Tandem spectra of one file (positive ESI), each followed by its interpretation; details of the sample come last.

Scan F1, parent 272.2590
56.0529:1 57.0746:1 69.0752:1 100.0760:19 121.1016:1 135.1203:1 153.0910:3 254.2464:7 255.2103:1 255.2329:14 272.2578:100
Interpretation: Ion formula C16H34NO2+; adduct and structure open. tR 67 s.
Peaks: 100.0760: C5H10NO+ (C11H24O lost); 121.1016: C9H13+ (C7H21NO2 lost); 254.2464: C16H32NO+ (H2O lost); 255.2329: C16H31O2+ (NH3 lost); 272.2578: C16H34NO2+ (precursor)

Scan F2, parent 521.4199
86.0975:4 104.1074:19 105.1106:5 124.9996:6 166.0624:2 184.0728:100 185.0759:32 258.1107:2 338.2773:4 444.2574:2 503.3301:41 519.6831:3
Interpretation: No annotation. tR 83 s.

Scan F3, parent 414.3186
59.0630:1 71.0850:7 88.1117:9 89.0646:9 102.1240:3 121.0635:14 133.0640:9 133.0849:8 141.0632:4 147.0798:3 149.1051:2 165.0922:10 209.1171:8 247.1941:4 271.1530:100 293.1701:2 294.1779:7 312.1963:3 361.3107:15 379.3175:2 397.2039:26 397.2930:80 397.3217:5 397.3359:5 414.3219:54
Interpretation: Likely formula C23H40O5 ([M+NH4]+, ion C23H44NO5+). tR 94 s.
Possible structures for C23H40O5 [M+NH4]+ (probability): 31% CCCCCCC(C)(C)c1ccc(OCCOCCOCCOCCO)cc1; 18% nonoxynol 4, CCCCCCCCCc1ccc(OCCOCCOCCOCCO)cc1; 5% CC(C)CCCCCCc1ccc(OCCOCCOCCOCCO)cc1; 3% CCCCCC(C)(CC)c1ccc(OCCOCCOCCOCCO)cc1; 43% other
Peaks: 71.0850: C5H11+; 121.0635: C8H9O+; 133.0640: C9H9O+; 209.1171: C12H17O3+; 271.1530: C14H23O5+ (C9H21N lost); 397.2930: C23H41O5+ (NH3 lost); 414.3219: C23H44NO5+ (precursor)

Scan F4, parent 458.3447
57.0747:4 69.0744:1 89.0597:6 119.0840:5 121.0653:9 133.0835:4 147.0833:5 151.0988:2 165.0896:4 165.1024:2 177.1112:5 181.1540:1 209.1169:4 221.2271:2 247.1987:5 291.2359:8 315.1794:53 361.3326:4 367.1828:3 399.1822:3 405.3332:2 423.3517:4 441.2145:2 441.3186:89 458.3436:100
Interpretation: Likely formula C25H44O6 ([M+NH4]+, ion C25H48NO6+). Likely class: Benzene and substituted derivatives. tR 94 s.
Possible structures for C25H44O6 [M+NH4]+ (probability): 50% CCCCCCC(C)(C)c1ccc(OCCOCCOCCOCCOCCO)cc1; 6% CCCCCCCCCc1ccc(OCCOCCOCCOCCOCCO)cc1; 4% CCC(C)CCC(CC)c1ccc(OCCOCCOCCOCCOCCO)cc1; 4% CCCCCC(C)(CC)c1ccc(OCCOCCOCCOCCOCCO)cc1; 36% other
Peaks: 121.0653: C8H9O+; 165.0896: C10H13O2+; 209.1169: C12H17O3+; 315.1794: C16H27O6+ (C9H21N lost); 441.3186: C25H45O6+ (NH3 lost); 458.3436: C25H48NO6+ (precursor)

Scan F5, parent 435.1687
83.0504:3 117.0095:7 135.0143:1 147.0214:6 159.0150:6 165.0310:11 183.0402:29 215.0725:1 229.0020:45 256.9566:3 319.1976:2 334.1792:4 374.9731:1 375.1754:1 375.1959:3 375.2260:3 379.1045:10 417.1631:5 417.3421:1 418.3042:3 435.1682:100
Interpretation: Likely formula C19H32O7P2 ([M+H]+, ion C19H33O7P2+). Likely class: Benzene and substituted derivatives. tR 117 s.
Possible structures for C19H32O7P2 [M+H]+ (probability): 20% CC(C)(C)c1ccc(OP2OCC(CO)(COP(O)O)CO2)c(C(C)(C)C)c1 (in silico); 80% other
Peaks: 165.0310: C5H10O4P+; 229.0020: C5H11O6P2+; 379.1045: C15H25O7P2+ (C4H8 lost); 435.1682: C19H33O7P2+ (precursor)

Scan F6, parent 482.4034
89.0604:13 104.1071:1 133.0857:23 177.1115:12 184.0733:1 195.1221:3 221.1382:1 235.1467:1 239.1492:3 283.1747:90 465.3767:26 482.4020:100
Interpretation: Likely formula C25H52O7 ([M+NH4]+, ion C25H56NO7+). Likely class: Organooxygen compounds. tR 121 s.
Possible structures for C25H52O7 [M+NH4]+ (probability): 22% CCCCCCCCCCCCCOCCOCCOCCOCCOCCOCCO; 10% CCCCCCCCCCCC(C)OCCOCCOCCOCCOCCOCCO (in silico); 68% other
Peaks: 283.1747: C12H27O7+ (C13H29N lost); 465.3767: C25H53O7+ (NH3 lost); 482.4020: C25H56NO7+ (precursor)

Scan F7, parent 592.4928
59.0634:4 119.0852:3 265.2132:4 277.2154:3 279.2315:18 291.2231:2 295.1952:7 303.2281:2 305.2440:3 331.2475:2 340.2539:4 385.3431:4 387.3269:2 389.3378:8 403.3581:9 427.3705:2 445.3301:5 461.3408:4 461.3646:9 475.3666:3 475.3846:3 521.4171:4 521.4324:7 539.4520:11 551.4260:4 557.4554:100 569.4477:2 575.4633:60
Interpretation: Likely formula C36H62O5 ([M+NH4]+, ion C36H66NO5+). tR 142 s.
Peaks: 279.2315: C18H31O2+; 403.3581: C27H47O2+ (C9H19NO3 lost); 461.3646: C29H49O4+ (C7H17NO lost); 521.4171: C32H57O5+ (C4H9N lost); 521.4324: C36H57O2+ (H9NO3 lost); 557.4554: C36H61O4+ (H2O + NH3 lost); 575.4633: C36H63O5+ (NH3 lost)

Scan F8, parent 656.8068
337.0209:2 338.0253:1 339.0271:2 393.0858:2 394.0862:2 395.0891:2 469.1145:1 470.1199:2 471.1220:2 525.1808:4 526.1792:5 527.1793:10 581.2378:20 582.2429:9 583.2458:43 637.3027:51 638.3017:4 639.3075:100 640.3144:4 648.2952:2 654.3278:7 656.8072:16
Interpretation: No confident match or formula. tR 158 s.

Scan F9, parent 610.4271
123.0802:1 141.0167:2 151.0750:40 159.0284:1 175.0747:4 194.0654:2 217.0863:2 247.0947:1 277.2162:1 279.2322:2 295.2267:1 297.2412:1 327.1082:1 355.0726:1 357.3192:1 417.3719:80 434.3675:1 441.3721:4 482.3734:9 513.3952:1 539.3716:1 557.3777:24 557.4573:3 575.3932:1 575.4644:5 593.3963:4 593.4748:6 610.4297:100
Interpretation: Likely formula C34H56O8 ([M+NH4]+, ion C34H60NO8+). Likely class: Prenol lipids. tR 171 s.
Possible structures for C34H56O8 [M+NH4]+ (probability): 19% Cc1c(OC2OC(C(=O)O)C(O)C(O)C2O)cc2c(c1C)OC(C)(CCCC(C)CCCC(C)CCCC(C)C)CC2 (in silico); 81% other
Peaks: 151.0750: C9H11O2+; 175.0747: C11H11O2+; 417.3719: C28H49O2+ (C6H11NO6 lost); 441.3721: C30H49O2+ (C4H11NO6 lost); 482.3734: C32H50O3+•; 610.4297: C34H60NO8+ (precursor)

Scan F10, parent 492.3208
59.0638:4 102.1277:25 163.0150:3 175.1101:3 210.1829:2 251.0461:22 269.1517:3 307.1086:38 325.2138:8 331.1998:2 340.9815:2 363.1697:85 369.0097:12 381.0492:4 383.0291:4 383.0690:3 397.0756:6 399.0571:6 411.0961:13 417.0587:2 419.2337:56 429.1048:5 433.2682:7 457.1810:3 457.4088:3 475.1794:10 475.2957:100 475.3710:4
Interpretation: Ion formula C28H47NO4P+; adduct and structure open. Likely class: Organic phosphoric acids and derivatives. tR 196 s.
Peaks: 251.0461: C12H12O4P+; 307.1086: C16H20O4P+ (C12H27N lost); 363.1697: C20H28O4P+ (C8H19N lost); 419.2337: C24H36O4P+ (C4H11N lost); 475.2957: C28H44O4P+ (NH3 lost)

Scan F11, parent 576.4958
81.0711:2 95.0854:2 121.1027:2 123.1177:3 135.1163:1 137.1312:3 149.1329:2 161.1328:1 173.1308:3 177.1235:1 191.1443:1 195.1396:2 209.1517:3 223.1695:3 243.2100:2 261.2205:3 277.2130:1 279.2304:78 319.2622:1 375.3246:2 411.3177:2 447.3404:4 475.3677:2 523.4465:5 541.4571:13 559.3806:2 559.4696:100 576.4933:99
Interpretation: Likely formula C36H62O4 ([M+NH4]+, ion C36H66NO4+). Likely class: Fatty Acyls. tR 237 s.
Peaks: 279.2304: C18H31O2+; 523.4465: C36H59O2+ (2 H2O + NH3 lost); 541.4571: C36H61O3+ (H2O + NH3 lost); 559.4696: C36H63O4+ (NH3 lost); 576.4933: C36H66NO4+ (precursor)

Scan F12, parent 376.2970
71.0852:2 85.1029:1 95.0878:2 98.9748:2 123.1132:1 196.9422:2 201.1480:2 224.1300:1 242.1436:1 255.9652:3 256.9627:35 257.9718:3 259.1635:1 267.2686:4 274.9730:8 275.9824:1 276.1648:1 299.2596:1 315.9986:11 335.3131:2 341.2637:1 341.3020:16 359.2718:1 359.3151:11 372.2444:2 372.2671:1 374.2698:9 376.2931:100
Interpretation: Not annotated. tR 267 s.

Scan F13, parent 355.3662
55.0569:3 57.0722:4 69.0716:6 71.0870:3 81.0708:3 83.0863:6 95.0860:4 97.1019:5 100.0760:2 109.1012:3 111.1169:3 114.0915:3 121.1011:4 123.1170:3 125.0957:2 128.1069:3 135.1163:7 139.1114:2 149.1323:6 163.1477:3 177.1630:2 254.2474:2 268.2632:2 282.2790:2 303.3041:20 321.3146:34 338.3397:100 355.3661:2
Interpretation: Ion formula probably C22H47N2O+. tR 268 s.
Peaks: 83.0863: C6H11+; 97.1019: C7H13+; 121.1011: C9H13+; 135.1163: C10H15+; 149.1323: C11H17+; 338.3397: C22H44NO+ (NH3 lost); 355.3661: C22H47N2O+ (precursor)

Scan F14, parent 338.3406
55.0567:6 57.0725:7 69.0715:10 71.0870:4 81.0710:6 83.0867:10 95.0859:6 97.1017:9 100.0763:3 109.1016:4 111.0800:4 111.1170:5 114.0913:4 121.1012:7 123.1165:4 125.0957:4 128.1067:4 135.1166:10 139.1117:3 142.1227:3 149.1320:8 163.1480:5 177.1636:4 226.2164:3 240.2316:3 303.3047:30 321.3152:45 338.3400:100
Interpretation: Ion formula C22H44NO+; adduct and structure open. tR 270 s.
Peaks: 95.0859: C7H11+; 97.1017: C7H13+; 100.0763: C5H10NO+; 109.1016: C8H13+; 111.0800: C7H11O+; 111.1170: C8H15+; 114.0913: C6H12NO+; 121.1012: C9H13+; 123.1165: C9H15+; 125.0957: C8H13O+; 128.1067: C7H14NO+; 135.1166: C10H15+; 139.1117: C9H15O+ (C13H29N lost); 142.1227: C8H16NO+ (C14H28 lost); 149.1320: C11H17+ (C11H27NO lost); 163.1480: C12H19+ (C10H25NO lost); 177.1636: C13H21+ (C9H23NO lost); 226.2164: C14H28NO+ (C8H16 lost); 240.2316: C15H30NO+ (C7H14 lost); 303.3047: C22H39+ (H2O + NH3 lost); 321.3152: C22H41O+ (NH3 lost); 338.3400: C22H44NO+ (precursor)

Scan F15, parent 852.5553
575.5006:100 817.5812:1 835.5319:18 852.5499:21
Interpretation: Likely formula C43H79O13P ([M+NH4]+, ion C43H83NO13P+). Likely class: Glycerophospholipids. tR 306 s.
Peaks: 575.5006: C37H67O4+; 835.5319: C43H80O13P+ (NH3 lost); 852.5499: C43H83NO13P+ (precursor)

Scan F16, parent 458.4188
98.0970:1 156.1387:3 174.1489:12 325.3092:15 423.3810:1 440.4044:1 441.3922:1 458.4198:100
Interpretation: Ion formula C27H56NO4+; adduct and structure open. Likely class: Fatty Acyls. tR 310 s.
Peaks: 98.0970: C6H12N+; 156.1387: C9H18NO+; 174.1489: C9H20NO2+; 325.3092: C21H41O2+ (C6H15NO2 lost); 423.3810: C27H51O3+ (H2O + NH3 lost); 441.3922: C27H53O4+ (NH3 lost); 458.4198: C27H56NO4+ (precursor)

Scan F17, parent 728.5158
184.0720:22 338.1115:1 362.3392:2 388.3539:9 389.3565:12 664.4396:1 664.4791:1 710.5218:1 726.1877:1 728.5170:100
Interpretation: Fragments are those of a phosphatidylcholine. Mass fits PC 32:3, C40H74NO8P, as [M+H]+. tR 323 s.
Peaks: 184.0720: C5H15NO4P+; 362.3392: C24H44NO+; 728.5170: C40H75NO8P+ (precursor)

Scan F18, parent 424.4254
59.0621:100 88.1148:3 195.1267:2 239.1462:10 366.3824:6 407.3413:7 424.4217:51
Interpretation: Not annotated. tR 325 s.

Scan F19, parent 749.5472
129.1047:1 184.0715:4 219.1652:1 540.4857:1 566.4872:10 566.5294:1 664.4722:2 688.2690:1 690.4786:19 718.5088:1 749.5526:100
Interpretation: Likely formula C41H79N2O6P ([M+Na]+, ion C41H79N2NaO6P+). Likely class: Sphingolipids. tR 335 s.
Peaks: 690.4786: C38H70NNaO6P+ (C3H9N lost); 749.5526: C41H79N2NaO6P+ (precursor)

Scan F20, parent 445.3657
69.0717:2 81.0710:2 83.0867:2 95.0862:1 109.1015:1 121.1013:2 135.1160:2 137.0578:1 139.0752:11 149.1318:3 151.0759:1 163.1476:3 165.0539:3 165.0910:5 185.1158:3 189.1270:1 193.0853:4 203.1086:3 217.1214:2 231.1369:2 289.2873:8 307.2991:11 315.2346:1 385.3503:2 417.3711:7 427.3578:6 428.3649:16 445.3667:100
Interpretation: Ion formula C29H49O3+; adduct and structure open. tR 356 s.
Peaks: 95.0862: C7H11+; 109.1015: C8H13+; 121.1013: C9H13+; 135.1160: C10H15+; 139.0752: C8H11O2+; 149.1318: C11H17+; 151.0759: C9H11O2+; 163.1476: C12H19+; 165.0539: C9H9O3+; 165.0910: C10H13O2+; 185.1158: C10H17O3+; 189.1270: C13H17O+; 193.0853: C11H13O3+; 217.1214: C14H17O2+; 231.1369: C15H19O2+; 289.2873: C21H37+ (C8H12O3 lost); 307.2991: C21H39O+ (C8H10O2 lost); 417.3711: C28H49O2+ (CO lost); 427.3578: C29H47O2+ (H2O lost); 428.3649: C29H48O2+•; 445.3667: C29H49O3+ (precursor)

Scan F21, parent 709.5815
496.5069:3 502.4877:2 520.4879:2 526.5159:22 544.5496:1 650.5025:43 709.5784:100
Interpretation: Unknown. tR 358 s.

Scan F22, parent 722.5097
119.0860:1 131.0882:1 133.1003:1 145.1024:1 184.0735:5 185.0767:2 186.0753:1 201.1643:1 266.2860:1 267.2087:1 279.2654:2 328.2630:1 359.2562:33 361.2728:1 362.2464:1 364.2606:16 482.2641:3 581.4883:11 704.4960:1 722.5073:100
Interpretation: Ion formula C41H73NO7P+; adduct and structure open. Likely class: Glycerophospholipids. tR 381 s.
Peaks: 184.0735: C5H15NO4P+; 359.2562: C23H35O3+; 482.2641: C25H41NO6P+; 722.5073: C41H73NO7P+ (precursor)

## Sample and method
Organism or sample type: Homo sapiens
Clinical group: Coats disease
Material: plasma
Study: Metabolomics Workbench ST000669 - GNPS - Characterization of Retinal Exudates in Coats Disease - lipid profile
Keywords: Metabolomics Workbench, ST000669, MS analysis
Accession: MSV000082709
